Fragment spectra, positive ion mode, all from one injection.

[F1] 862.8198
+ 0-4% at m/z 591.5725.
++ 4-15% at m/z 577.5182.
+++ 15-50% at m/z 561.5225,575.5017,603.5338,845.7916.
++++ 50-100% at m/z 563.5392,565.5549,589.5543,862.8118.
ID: C55H104O5, [M+NH4]+: TG O-52:2 or an isomer (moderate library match). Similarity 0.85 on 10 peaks. RT = 11.0 min.
Peak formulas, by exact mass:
  589.5543: C39H73O3+
  577.5182: C37H69O4+
  565.5549: C37H73O3+
  563.5392: C37H71O3+
  561.5225: C37H69O3+

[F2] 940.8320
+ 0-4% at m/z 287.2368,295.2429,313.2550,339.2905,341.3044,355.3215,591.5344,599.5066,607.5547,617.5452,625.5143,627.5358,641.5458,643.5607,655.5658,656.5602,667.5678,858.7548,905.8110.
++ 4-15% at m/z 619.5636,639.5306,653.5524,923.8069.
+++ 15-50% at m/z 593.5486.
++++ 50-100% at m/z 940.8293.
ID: Level 3: TG 57:5 | C60H106O6 | [M+NH4]+. RT = 10.7 min.
Peak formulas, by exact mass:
  940.8293: C60H110NO6+ (precursor)
  923.8069: C60H107O6+ (loss of NH3)
  858.7548: C54H100NO6+ (loss of C6H10)
  667.5678: C44H75O4+
  656.5602: C42H74NO4+
  655.5658: C43H75O4+
  653.5524: C43H73O4+
  627.5358: C41H71O4+
  619.5636: C40H75O4+
  593.5486: C38H73O4+
  591.5344: C38H71O4+
  355.3215: C22H43O3+
  341.3044: C21H41O3+
  339.2905: C21H39O3+
  313.2550: C22H33O+
  295.2429: C22H31+
  287.2368: C20H31O+

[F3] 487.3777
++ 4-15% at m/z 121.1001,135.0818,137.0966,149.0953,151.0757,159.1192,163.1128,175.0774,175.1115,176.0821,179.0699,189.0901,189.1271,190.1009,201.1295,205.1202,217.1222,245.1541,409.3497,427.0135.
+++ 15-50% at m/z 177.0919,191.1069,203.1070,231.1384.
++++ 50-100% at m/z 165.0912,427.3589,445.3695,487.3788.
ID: Ion formula C31H51O4+; adduct and structure open. Confidence 1.00. RT = 10.9 min.
Peak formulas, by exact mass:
  487.3788: C31H51O4+ (precursor)
  445.3695: C29H49O3+ (loss of C2H2O)
  427.3589: C29H47O2+ (loss of C2H4O2)
  409.3497: C29H45O+ (loss of C2H6O3)
  245.1541: C16H21O2+
  231.1384: C15H19O2+
  217.1222: C14H17O2+
  203.1070: C13H15O2+
  191.1069: C12H15O2+
  189.1271: C13H17O+
  189.0901: C12H13O2+
  179.0699: C10H11O3+
  177.0919: C11H13O2+
  175.1115: C12H15O+
  165.0912: C10H13O2+
  163.1128: C11H15O+
  151.0757: C9H11O2+
  149.0953: C10H13O+
  137.0966: C9H13O+

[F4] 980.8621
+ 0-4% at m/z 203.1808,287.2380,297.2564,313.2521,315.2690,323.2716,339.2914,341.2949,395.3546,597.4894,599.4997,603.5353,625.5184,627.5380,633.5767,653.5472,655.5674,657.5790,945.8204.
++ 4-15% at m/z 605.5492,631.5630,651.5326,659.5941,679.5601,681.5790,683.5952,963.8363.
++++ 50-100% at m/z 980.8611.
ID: [M+NH4]+ of TG 60:6, C63H110O6 (rule-based lipid annotation). RT = 10.8 min.
Peak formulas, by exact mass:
  980.8611: C63H114NO6+ (precursor)
  963.8363: C63H111O6+ (loss of NH3)
  683.5952: C45H79O4+
  681.5790: C45H77O4+
  659.5941: C43H79O4+
  657.5790: C43H77O4+
  655.5674: C43H75O4+
  653.5472: C43H73O4+
  651.5326: C43H71O4+
  631.5630: C41H75O4+
  627.5380: C41H71O4+
  625.5184: C41H69O4+
  605.5492: C39H73O4+
  603.5353: C39H71O4+
  597.4894: C39H65O4+
  339.2914: C21H39O3+
  315.2690: C22H35O+
  313.2521: C22H33O+
  297.2564: C22H33+
  287.2380: C20H31O+
  203.1808: C15H23+

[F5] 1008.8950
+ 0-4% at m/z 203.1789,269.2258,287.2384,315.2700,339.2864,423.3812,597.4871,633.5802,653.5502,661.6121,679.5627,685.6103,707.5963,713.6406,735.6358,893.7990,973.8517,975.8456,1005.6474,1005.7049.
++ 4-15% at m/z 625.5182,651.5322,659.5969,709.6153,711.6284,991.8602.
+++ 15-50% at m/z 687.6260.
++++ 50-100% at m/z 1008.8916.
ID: Ion formula C65H118NO6+; adduct and structure open. Class: Glycerolipids. Confidence 0.98. RT = 11.0 min.
Peak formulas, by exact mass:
  1008.8916: C65H118NO6+ (precursor)
  713.6406: C47H85O4+
  711.6284: C47H83O4+
  709.6153: C47H81O4+
  707.5963: C47H79O4+
  687.6260: C45H83O4+
  685.6103: C45H81O4+
  661.6121: C43H81O4+
  659.5969: C43H79O4+
  653.5502: C43H73O4+
  651.5322: C43H71O4+
  633.5802: C41H77O4+
  625.5182: C41H69O4+
  423.3812: C27H51O3+
  315.2700: C22H35O+
  287.2384: C20H31O+
  203.1789: C15H23+

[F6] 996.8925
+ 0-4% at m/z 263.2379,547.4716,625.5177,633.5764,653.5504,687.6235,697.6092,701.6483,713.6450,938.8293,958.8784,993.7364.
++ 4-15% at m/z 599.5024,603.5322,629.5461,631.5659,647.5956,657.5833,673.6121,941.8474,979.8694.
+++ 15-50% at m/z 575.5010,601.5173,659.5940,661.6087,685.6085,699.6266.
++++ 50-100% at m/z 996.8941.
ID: Level 3: TG 61:5 | C64H114O6 | [M+NH4]+. Only the total of carbons and double bonds is known. RT = 11.0 min.
Peak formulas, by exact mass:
  996.8941: C64H118NO6+ (precursor)
  979.8694: C64H115O6+ (loss of NH3)
  958.8784: C61H116NO6+ (loss of C3H2)
  941.8474: C60H111NO6+•
  713.6450: C47H85O4+
  701.6483: C46H85O4+
  699.6266: C46H83O4+
  673.6121: C44H81O4+
  659.5940: C43H79O4+
  657.5833: C43H77O4+
  653.5504: C43H73O4+
  647.5956: C42H79O4+
  631.5659: C41H75O4+
  625.5177: C41H69O4+
  603.5322: C39H71O4+
  601.5173: C39H69O4+
  599.5024: C39H67O4+
  575.5010: C37H67O4+
  263.2379: C18H31O+

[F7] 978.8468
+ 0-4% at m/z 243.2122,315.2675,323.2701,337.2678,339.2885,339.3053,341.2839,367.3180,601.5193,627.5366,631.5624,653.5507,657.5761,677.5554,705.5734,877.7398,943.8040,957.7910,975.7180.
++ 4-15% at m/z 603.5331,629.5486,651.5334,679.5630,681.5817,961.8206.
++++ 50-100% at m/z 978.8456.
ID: Lipid: TG 60:7 (C63H108O6, [M+NH4]+). RT = 10.6 min.
Peak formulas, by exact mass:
  978.8456: C63H112NO6+ (precursor)
  961.8206: C63H109O6+ (loss of NH3)
  681.5817: C45H77O4+
  679.5630: C45H75O4+
  677.5554: C45H73O4+
  653.5507: C43H73O4+
  651.5334: C43H71O4+
  629.5486: C41H73O4+
  627.5366: C41H71O4+
  603.5331: C39H71O4+
  601.5193: C39H69O4+
  341.2839: C24H37O+
  339.3053: C25H39+
  339.2885: C21H39O3+
  315.2675: C22H35O+

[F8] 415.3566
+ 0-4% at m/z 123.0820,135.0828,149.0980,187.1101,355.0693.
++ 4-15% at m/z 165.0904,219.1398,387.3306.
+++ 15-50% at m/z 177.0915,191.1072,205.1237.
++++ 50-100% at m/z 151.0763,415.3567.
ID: Ion formula C28H47O2+; adduct and structure open. Confidence 0.99. RT = 10.9 min.
Peak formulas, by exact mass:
  415.3567: C28H47O2+ (precursor)
  205.1237: C13H17O2+
  191.1072: C12H15O2+
  177.0915: C11H13O2+
  165.0904: C10H13O2+
  151.0763: C9H11O2+

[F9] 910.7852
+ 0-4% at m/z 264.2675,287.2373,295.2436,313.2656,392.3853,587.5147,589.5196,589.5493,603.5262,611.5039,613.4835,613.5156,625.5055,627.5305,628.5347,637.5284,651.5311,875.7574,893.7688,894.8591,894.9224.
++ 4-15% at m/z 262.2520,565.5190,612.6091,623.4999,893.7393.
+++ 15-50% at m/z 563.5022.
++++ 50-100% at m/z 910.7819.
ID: Ion formula C58H104NO6+; adduct and structure open. Confidence 0.96. RT = 10.3 min.
Peak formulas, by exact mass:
  910.7819: C58H104NO6+ (precursor)
  637.5284: C38H71NO6+•
  628.5347: C40H70NO4+
  625.5055: C40H67NO4+•
  613.4835: C39H65O5+
  612.6091: C42H78NO+
  611.5039: C40H67O4+
  589.5196: C38H69O4+
  565.5190: C36H69O4+
  563.5022: C36H67O4+
  295.2436: C22H31+
  287.2373: C20H31O+
  264.2675: C18H34N+
  262.2520: C18H32N+

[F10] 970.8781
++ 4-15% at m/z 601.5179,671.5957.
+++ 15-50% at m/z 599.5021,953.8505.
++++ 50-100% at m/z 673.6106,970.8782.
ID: Lipid: TG 59:4 (C62H112O6, [M+NH4]+). RT = 11.0 min.
Peak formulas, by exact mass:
  970.8782: C62H116NO6+ (precursor)
  953.8505: C62H113O6+ (loss of NH3)
  673.6106: C44H81O4+
  671.5957: C44H79O4+
  601.5179: C39H69O4+
  599.5021: C39H67O4+

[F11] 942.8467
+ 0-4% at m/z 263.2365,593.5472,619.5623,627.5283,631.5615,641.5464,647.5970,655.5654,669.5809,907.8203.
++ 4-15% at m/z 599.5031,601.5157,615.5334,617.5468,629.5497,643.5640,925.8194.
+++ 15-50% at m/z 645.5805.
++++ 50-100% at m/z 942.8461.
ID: [M+NH4]+ of TG 57:4, C60H108O6 (rule-based lipid annotation). RT = 10.8 min.
Peak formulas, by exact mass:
  942.8461: C60H112NO6+ (precursor)
  925.8194: C60H109O6+ (loss of NH3)
  669.5809: C44H77O4+
  655.5654: C43H75O4+
  645.5805: C42H77O4+
  643.5640: C42H75O4+
  629.5497: C41H73O4+
  615.5334: C40H71O4+
  599.5031: C39H67O4+

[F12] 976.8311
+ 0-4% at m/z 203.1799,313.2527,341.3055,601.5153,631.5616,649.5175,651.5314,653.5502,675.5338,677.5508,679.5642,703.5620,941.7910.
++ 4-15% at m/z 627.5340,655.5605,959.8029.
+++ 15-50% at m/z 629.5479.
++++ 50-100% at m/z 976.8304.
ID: Level 3: TG 60:8 | C63H106O6 | [M+NH4]+. Only the total of carbons and double bonds is known. RT = 10.5 min.
Peak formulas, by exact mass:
  976.8304: C63H110NO6+ (precursor)
  959.8029: C63H107O6+ (loss of NH3)
  941.7910: C63H105O5+ (loss of H2O + NH3)
  679.5642: C45H75O4+
  677.5508: C45H73O4+
  675.5338: C45H71O4+
  653.5502: C43H73O4+
  651.5314: C43H71O4+
  649.5175: C43H69O4+
  629.5479: C41H73O4+
  627.5340: C41H71O4+
  341.3055: C21H41O3+
  313.2527: C22H33O+

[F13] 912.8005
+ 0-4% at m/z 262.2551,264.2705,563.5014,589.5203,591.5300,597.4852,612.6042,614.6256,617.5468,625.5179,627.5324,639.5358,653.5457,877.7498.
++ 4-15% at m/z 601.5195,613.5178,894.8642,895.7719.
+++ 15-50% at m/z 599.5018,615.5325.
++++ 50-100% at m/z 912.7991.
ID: Level 3: TG 55:5 | C58H102O6 | [M+NH4]+. RT = 10.4 min.
Peak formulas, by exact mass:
  912.7991: C58H106NO6+ (precursor)
  895.7719: C58H103O6+ (loss of NH3)
  639.5358: C42H71O4+
  625.5179: C41H69O4+
  615.5325: C40H71O4+
  613.5178: C40H69O4+
  601.5195: C39H69O4+
  599.5018: C39H67O4+
  589.5203: C38H69O4+
  563.5014: C36H67O4+
  264.2705: C18H34N+

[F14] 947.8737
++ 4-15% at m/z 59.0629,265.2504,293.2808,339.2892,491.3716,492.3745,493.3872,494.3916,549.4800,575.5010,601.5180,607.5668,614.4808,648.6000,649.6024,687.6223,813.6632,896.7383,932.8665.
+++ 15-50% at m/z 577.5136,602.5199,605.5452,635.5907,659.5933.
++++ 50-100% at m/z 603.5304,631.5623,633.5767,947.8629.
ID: Ion formula C59H115N2O6+; adduct and structure open. Another ion of the same compound would help confirm this. Confidence 0.96. RT = 11.0 min.
Peak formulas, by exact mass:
  687.6223: C40H83N2O6+
  659.5933: C38H79N2O6+
  633.5767: C36H77N2O6+
  631.5623: C36H75N2O6+
  607.5668: C39H75O4+
  605.5452: C34H73N2O6+
  603.5304: C34H71N2O6+
  601.5180: C34H69N2O6+
  577.5136: C32H69N2O6+
  493.3872: C30H53O5+
  491.3716: C30H51O5+
  339.2892: C21H39O3+

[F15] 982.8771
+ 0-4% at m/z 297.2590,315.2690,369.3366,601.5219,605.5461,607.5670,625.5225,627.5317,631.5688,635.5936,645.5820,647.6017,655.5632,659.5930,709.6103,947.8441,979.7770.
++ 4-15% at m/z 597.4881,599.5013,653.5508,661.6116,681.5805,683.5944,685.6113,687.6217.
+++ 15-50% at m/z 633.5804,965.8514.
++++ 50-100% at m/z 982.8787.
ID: [M+NH4]+ of TG 60:5, C63H112O6 (rule-based lipid annotation). Sum composition; the individual chains are not resolved. RT = 11.0 min.
Peak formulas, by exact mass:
  982.8787: C63H116NO6+ (precursor)
  965.8514: C63H113O6+ (loss of NH3)
  947.8441: C63H111O5+ (loss of H2O + NH3)
  709.6103: C47H81O4+
  685.6113: C45H81O4+
  683.5944: C45H79O4+
  681.5805: C45H77O4+
  661.6116: C43H81O4+
  655.5632: C43H75O4+
  653.5508: C43H73O4+
  645.5820: C42H77O4+
  633.5804: C41H77O4+
  631.5688: C41H75O4+
  627.5317: C41H71O4+
  625.5225: C41H69O4+
  607.5670: C39H75O4+
  601.5219: C39H69O4+
  599.5013: C39H67O4+
  597.4881: C39H65O4+
  369.3366: C23H45O3+
  315.2690: C22H35O+
  297.2590: C22H33+

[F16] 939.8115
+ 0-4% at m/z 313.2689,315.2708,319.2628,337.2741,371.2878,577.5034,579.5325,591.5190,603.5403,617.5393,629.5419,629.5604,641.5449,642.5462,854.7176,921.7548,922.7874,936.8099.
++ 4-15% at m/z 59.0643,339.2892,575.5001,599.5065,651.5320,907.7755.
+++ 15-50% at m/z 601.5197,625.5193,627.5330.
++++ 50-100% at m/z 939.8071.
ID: Ion formula C59H107N2O6+; adduct and structure open. Another ion of the same compound would help confirm this. Confidence 0.92. RT = 10.3 min.
Peak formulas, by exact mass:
  939.8071: C59H107N2O6+ (precursor)
  922.7874: C59H104NO6+ (loss of NH3)
  642.5462: C41H72NO4+
  641.5449: C37H73N2O6+
  629.5604: C40H73N2O3+
  599.5065: C39H67O4+
  579.5325: C37H71O4+
  575.5001: C32H67N2O6+
  339.2892: C21H39O3+
  337.2741: C21H37O3+
  319.2628: C21H35O2+

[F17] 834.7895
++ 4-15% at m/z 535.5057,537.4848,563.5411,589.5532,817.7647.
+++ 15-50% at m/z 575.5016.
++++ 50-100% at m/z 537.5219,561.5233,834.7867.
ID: Ion C53H104NO5+, likely [M+NH4]+ of C53H100O5; structure open. Confidence 0.99. RT = 10.7 min.
Peak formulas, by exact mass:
  834.7867: C53H104NO5+ (precursor)
  817.7647: C53H101O5+ (loss of NH3)
  589.5532: C39H73O3+
  563.5411: C37H71O3+
  561.5233: C37H69O3+
  537.5219: C35H69O3+
  535.5057: C35H67O3+

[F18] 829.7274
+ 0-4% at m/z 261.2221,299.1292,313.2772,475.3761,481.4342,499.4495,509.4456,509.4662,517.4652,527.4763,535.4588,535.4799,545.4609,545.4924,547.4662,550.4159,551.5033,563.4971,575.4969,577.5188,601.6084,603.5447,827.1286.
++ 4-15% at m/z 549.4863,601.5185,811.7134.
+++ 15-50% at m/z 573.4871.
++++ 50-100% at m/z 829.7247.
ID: Ion C53H97O6+, likely [M+H]+ of C53H96O6; structure open. Confidence 0.95. RT = 10.1 min.
Peak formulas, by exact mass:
  829.7247: C53H97O6+ (precursor)
  811.7134: C53H95O5+ (loss of H2O)
  601.5185: C39H69O4+
  573.4871: C37H65O4+
  551.5033: C35H67O4+
  549.4863: C35H65O4+
  545.4924: C36H65O3+
  517.4652: C34H61O3+
  499.4495: C34H59O2+
  475.3761: C30H51O4+
  261.2221: C18H29O+

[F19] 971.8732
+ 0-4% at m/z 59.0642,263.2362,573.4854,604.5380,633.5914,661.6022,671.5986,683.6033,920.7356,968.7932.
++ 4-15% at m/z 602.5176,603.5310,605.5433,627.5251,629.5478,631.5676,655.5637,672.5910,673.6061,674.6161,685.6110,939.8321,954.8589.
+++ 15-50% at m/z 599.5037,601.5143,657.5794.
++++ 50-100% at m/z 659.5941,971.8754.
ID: Ion formula C61H115N2O6+; adduct and structure open. Another ion of the same compound would help confirm this. Confidence 0.96. RT = 10.9 min.
Peak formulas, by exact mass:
  971.8754: C61H115N2O6+ (precursor)
  673.6061: C39H81N2O6+
  672.5910: C43H78NO4+
  633.5914: C40H77N2O3+
  631.5676: C41H75O4+
  605.5433: C34H73N2O6+
  603.5310: C34H71N2O6+
  601.5143: C34H69N2O6+

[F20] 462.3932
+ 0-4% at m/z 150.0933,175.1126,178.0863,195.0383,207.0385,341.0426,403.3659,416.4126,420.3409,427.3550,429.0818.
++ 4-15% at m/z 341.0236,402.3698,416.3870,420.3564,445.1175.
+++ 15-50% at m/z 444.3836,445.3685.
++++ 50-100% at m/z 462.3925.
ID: Ion formula C29H52NO3+; adduct and structure open. Another ion of the same compound would help confirm this. Confidence 0.90. RT = 10.9 min.
Peak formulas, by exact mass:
  462.3925: C29H52NO3+ (precursor)
  445.3685: C29H49O3+ (loss of NH3)
  444.3836: C29H50NO2+ (loss of H2O)
  427.3550: C29H47O2+ (loss of H2O + NH3)
  416.3870: C28H50NO+ (loss of CH2O2)
  178.0863: C10H12NO2+
  175.1126: C12H15O+

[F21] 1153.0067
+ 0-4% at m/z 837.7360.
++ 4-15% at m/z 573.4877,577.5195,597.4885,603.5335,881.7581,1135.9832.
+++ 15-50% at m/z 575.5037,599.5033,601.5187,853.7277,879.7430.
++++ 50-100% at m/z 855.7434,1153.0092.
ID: Ion C73H134NO8+, likely [M+NH4]+ of C73H130O8; structure open. Confidence 0.98. RT = 11.0 min.
Peak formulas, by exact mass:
  1153.0092: C73H134NO8+ (precursor)
  1135.9832: C73H131O8+ (loss of NH3)
  881.7581: C57H101O6+
  879.7430: C57H99O6+
  855.7434: C55H99O6+
  853.7277: C55H97O6+

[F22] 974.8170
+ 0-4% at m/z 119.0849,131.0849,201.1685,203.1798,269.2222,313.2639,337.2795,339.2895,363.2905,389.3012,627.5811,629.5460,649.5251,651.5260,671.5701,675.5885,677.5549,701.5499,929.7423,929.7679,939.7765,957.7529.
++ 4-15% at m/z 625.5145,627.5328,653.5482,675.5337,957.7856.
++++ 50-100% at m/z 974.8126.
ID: Ion formula C63H108NO6+; adduct and structure open. Confidence 0.99. RT = 10.3 min.
Peak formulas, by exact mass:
  974.8126: C63H108NO6+ (precursor)
  957.7856: C63H105O6+ (loss of NH3)
  939.7765: C63H103O5+ (loss of H2O + NH3)
  701.5499: C47H73O4+
  677.5549: C45H73O4+
  675.5337: C45H71O4+
  653.5482: C43H73O4+
  651.5260: C42H69NO4+•
  649.5251: C39H71NO6+•
  627.5328: C41H71O4+
  363.2905: C23H39O3+
  339.2895: C21H39O3+
  203.1798: C15H23+
  131.0849: C10H11+
  119.0849: C9H11+

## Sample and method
Organism or sample type: Rattus norvegicus
Material: mammary gland fat pad
Method: QTOF positive mode
Dataset: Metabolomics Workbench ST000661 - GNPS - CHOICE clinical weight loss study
Keywords: Metabolomics Workbench, ST000661, MS analysis
Accession: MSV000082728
